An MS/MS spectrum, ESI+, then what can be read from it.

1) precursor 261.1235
(136.0757 1000) [C8H10NO+ (C6H7NO2 lost)]
(233.1283 507) [C13H17N2O2+ (CO lost)]
(155.0815 178) [C7H11N2O2+ (C7H6O lost)]
(147.0441 177) [C9H7O2+ (C5H10N2O lost)]
(203.0814 87) [C11H11N2O2+ (C3H6O lost)]
(137.0791 86)
(234.1317 69)
(197.1284 34)
(216.1019 23)
(119.0494 23)
Result: The ion is C14H17N2O3+. Class: Carboxylic acids and derivatives. Estimated probability 0.98. Retention time: 240 s.

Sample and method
Organism: Microbacterium testaceum
Sample: strain: KRD174
Data set: Awakening ancient polar Actinobacteria: diversity, evolution and specialized metabolite potential
